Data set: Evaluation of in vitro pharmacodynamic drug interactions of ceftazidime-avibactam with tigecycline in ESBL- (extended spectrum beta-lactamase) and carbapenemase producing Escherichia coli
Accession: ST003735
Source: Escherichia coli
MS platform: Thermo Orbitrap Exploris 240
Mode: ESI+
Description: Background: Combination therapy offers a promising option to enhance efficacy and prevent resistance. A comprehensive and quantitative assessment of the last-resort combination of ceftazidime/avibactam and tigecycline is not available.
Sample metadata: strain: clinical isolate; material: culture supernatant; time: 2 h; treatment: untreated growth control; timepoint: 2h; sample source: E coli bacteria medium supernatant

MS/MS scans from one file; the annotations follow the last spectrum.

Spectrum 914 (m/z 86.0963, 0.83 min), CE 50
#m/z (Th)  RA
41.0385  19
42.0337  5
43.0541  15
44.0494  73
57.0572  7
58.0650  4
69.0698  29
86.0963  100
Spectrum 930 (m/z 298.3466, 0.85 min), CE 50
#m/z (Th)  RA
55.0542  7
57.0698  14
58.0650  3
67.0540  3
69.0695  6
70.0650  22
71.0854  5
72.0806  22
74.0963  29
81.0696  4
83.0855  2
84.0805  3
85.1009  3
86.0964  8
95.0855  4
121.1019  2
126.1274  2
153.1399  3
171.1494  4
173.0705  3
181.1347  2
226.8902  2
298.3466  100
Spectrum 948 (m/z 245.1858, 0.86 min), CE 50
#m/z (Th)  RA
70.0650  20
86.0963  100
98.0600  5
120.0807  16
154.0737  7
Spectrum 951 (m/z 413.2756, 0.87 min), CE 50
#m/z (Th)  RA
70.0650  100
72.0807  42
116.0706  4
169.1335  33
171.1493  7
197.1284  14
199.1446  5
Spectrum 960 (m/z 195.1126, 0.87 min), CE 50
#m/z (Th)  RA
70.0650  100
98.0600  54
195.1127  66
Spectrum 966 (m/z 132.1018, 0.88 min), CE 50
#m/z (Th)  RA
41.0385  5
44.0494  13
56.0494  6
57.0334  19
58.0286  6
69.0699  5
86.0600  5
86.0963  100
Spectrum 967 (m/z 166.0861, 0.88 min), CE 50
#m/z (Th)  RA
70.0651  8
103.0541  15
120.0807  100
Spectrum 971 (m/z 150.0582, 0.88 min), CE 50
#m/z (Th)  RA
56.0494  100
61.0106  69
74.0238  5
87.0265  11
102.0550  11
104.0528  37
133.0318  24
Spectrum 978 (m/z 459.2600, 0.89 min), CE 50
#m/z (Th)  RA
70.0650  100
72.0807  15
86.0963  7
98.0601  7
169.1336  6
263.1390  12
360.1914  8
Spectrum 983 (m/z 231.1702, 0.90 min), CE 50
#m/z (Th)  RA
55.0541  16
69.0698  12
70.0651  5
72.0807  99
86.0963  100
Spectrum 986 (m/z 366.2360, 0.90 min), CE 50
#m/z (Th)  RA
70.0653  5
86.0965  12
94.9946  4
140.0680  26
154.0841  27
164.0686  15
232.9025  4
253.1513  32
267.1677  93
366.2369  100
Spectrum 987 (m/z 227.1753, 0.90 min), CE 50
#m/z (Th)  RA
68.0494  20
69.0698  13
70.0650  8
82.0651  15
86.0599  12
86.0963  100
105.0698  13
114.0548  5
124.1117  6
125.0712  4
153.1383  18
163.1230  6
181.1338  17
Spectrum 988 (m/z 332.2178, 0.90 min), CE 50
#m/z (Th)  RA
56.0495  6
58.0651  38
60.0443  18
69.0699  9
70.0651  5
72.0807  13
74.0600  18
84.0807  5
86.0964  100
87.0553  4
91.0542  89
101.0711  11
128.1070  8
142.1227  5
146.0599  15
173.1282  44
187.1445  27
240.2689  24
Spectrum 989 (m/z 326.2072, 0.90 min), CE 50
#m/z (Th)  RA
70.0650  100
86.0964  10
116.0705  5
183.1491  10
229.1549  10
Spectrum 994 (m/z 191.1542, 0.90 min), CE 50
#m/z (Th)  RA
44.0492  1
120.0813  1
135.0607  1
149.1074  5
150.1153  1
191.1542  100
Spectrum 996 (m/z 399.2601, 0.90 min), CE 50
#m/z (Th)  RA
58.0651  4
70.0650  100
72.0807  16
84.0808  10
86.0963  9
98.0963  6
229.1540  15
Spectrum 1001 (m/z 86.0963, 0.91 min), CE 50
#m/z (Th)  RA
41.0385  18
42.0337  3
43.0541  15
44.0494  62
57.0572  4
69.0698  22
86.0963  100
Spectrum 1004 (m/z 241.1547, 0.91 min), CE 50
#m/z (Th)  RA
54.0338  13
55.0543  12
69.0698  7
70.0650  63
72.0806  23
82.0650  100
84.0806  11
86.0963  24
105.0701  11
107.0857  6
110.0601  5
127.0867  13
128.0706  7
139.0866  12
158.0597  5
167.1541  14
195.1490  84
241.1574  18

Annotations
914 (86.0963): Composition C5H12N+; not identified further.
Peak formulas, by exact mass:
- 86.0963 C5H12N+ (precursor)
- 69.0698 C5H9+ loss of NH3
- 58.0650 C3H8N+ loss of C2H4
- 44.0494 C2H6N+ loss of C3H6
- 43.0541 C3H7+ loss of C2H5N
- 42.0337 C2H4N+ loss of C3H8
- 41.0385 C3H5+ loss of C2H7N
930 (298.3466): Composition C20H44N+; not identified further.
Peak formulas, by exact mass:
- 298.3466 C20H44N+ (precursor)
- 85.1009 C6H13+
- 83.0855 C6H11+
- 71.0854 C5H11+
- 69.0695 C5H9+
- 57.0698 C4H9+
- 55.0542 C4H7+
948 (245.1858): Composition C12H25N2O3+; not identified further.
Peak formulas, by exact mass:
- 120.0807 C8H10N+
- 98.0600 C5H8NO+
- 86.0963 C5H12N+
- 70.0650 C4H8N+
951 (413.2756): Ion C20H37N4O5+, likely [M+H]+ of C20H36N4O5; structure open. Class: Polypeptides.
Ranked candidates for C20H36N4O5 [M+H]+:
- CC(C)C(NC(=O)C(NC(=O)C(NC(=O)C1CCCN1)C(C)C)C(C)C)C(=O)O (in silico): 0.20
- something else: 0.80
Peak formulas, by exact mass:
- 199.1446 C10H19N2O2+
- 197.1284 C10H17N2O2+
- 171.1493 C9H19N2O+
- 169.1335 C9H17N2O+
- 116.0706 C5H10NO2+
- 72.0807 C4H10N+
- 70.0650 C4H8N+
960 (195.1126): Composition C10H15N2O2+; not identified further.
Peak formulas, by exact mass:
- 195.1127 C10H15N2O2+ (precursor)
- 98.0600 C5H8NO+ loss of C5H7NO
- 70.0650 C4H8N+
966 (132.1018): Tentative: Leucine (C6H13NO2, [M+H]+), CC(C)CC(N)C(=O)O, or a close isomer. Ambiguous: Norleucine (CCCCC(N)C(=O)O) fits too.
Peak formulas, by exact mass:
- 86.0963 C5H12N+ loss of CH2O2
- 69.0699 C5H9+ loss of CH5NO2
- 44.0494 C2H6N+ loss of C4H8O2
- 41.0385 C3H5+ loss of C3H9NO2
967 (166.0861): Neutral formula C9H11NO2 ([M+H]+); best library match Phenylalanine, SMILES NC(Cc1ccccc1)C(=O)O.
Peak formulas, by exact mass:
- 120.0807 C8H10N+ loss of CH2O2
- 103.0541 C8H7+ loss of CH5NO2
971 (150.0582): C5H11NO2S, seen as [M+H]+. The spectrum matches Methionine, CSCCC(N)C(=O)O (MSI level 2).
Peak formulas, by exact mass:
- 133.0318 C5H9O2S+ loss of NH3
- 104.0528 C4H10NS+ loss of CH2O2
- 102.0550 C4H8NO2+ loss of CH4S
- 87.0265 C4H7S+ loss of CH5NO2
- 74.0238 C2H4NO2+ loss of C3H8S
- 61.0106 C2H5S+ loss of C3H7NO2
- 56.0494 C3H6N+ loss of C2H6O2S
978 (459.2600): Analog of Val-pro-pro (CC(C)C(N)C(=O)N1CCCC1C(=O)N1CCCC1C(=O)O); mass difference +147.0684, +C9H9NO. Formula C24H34N4O5, [M+H]+.
Peak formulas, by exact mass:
- 360.1914 C19H26N3O4+ loss of C5H9NO
- 263.1390 C14H19N2O3+
- 169.1336 C9H17N2O+
- 98.0601 C5H8NO+
- 72.0807 C4H10N+
- 70.0650 C4H8N+
983 (231.1702): Level 3: C11H22N2O3 | [M+H]+ | ValylIsoleucine or isomer | CCC(C)C(NC(=O)C(N)C(C)C)C(=O)O Alternative with the same formula: Leucylvaline (CC(C)CC(N)C(=O)NC(C(=O)O)C(C)C).
Peak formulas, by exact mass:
- 86.0963 C5H12N+
- 72.0807 C4H10N+
- 70.0651 C4H8N+
- 55.0541 C4H7+
986 (366.2360): Ion C17H33N3NaO4+, likely [M+Na]+ of C17H33N3O4; structure open.
Peak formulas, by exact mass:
- 366.2369 C17H33N3NaO4+ (precursor)
- 267.1677 C12H24N2NaO3+ loss of C5H9NO
- 253.1513 C11H22N2NaO3+
- 164.0686 C7H11NNaO2+
- 154.0841 C6H13NNaO2+
- 140.0680 C5H11NNaO2+
- 86.0965 C5H12N+
- 70.0653 C4H8N+
987 (227.1753): Composition C12H23N2O2+; not identified further. Class: Carboxylic acids and derivatives.
Peak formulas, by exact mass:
- 181.1338 C10H17N2O+ loss of C2H6O
- 163.1230 C10H15N2+ loss of C2H8O2
- 153.1383 C9H17N2+ loss of C3H6O2
- 125.0712 C6H9N2O+
- 124.1117 C8H14N+
- 114.0548 C5H8NO2+
- 105.0698 C8H9+
- 86.0963 C5H12N+
- 86.0599 C4H8NO+
- 82.0651 C5H8N+
- 70.0650 C4H8N+
- 69.0698 C5H9+
- 68.0494 C4H6N+
988 (332.2178): Ion C15H30N3O5+, likely [M+H]+ of C15H29N3O5; structure open.
Peak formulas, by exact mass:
- 187.1445 C9H19N2O2+
- 173.1282 C8H17N2O2+
- 146.0599 C9H8NO+
- 142.1227 C8H16NO+
- 128.1070 C7H14NO+
- 101.0711 C4H9N2O+
- 91.0542 C7H7+
- 87.0553 C3H7N2O+
- 86.0964 C5H12N+
- 84.0807 C5H10N+
- 74.0600 C3H8NO+
- 72.0807 C4H10N+
- 70.0651 C4H8N+
- 69.0699 C5H9+
- 60.0443 C2H6NO+
- 58.0651 C3H8N+
- 56.0495 C3H6N+
989 (326.2072): Composition C16H28N3O4+; not identified further.
Peak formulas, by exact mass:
- 229.1549 C11H21N2O3+ loss of C5H7NO
- 183.1491 C10H19N2O+
- 116.0705 C5H10NO2+
- 86.0964 C5H12N+
- 70.0650 C4H8N+
994 (191.1542): Composition C12H19N2+; not identified further.
Peak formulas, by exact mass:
- 191.1542 C12H19N2+ (precursor)
- 150.1153 C9H14N2+•
- 149.1074 C9H13N2+ loss of C3H6
- 120.0813 C8H10N+ loss of C4H9N
- 44.0492 C2H6N+
996 (399.2601): Ion C19H35N4O5+, likely [M+H]+ of C19H34N4O5; structure open.
Ranked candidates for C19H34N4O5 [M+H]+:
- CCC(C)C(NC(=O)C1CCCN1C(=O)C(NC(=O)C(C)N)C(C)C)C(=O)O: 0.18
- CC(C)CC(NC(=O)C1CCCN1C(=O)C(NC(=O)C(C)N)C(C)C)C(=O)O (in silico): 0.04
- something else: 0.78
Peak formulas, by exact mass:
- 229.1540 C11H21N2O3+
- 98.0963 C6H12N+
- 86.0963 C5H12N+
- 84.0808 C5H10N+
- 72.0807 C4H10N+
- 70.0650 C4H8N+
- 58.0651 C3H8N+
1001 (86.0963): Composition C5H12N+; not identified further.
Peak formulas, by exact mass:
- 86.0963 C5H12N+ (precursor)
- 69.0698 C5H9+ loss of NH3
- 44.0494 C2H6N+ loss of C3H6
- 43.0541 C3H7+ loss of C2H5N
- 42.0337 C2H4N+ loss of C3H8
- 41.0385 C3H5+ loss of C2H7N
1004 (241.1547): Ion C12H21N2O3+, likely [M+H]+ of C12H20N2O3; structure open. Class: Carboxylic acids and derivatives.
Ranked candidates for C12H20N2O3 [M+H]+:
- CCC(C)C(NC(=O)C1=NCCCC1)C(=O)O (in silico): 0.11
- CC(C)CC(NC(=O)C1=NCCCC1)C(=O)O (in silico): 0.03
- something else: 0.86
Peak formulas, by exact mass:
- 195.1490 C11H19N2O+ loss of CH2O2
- 167.1541 C10H19N2+ loss of C2H2O3
- 139.0866 C7H11N2O+
- 128.0706 C6H10NO2+
- 127.0867 C6H11N2O+
- 110.0601 C6H8NO+
- 107.0857 C8H11+
- 105.0701 C8H9+
- 86.0963 C5H12N+
- 84.0806 C5H10N+
- 82.0650 C5H8N+
- 72.0806 C4H10N+
- 70.0650 C4H8N+
- 69.0698 C5H9+
- 55.0543 C4H7+
- 54.0338 C3H4N+
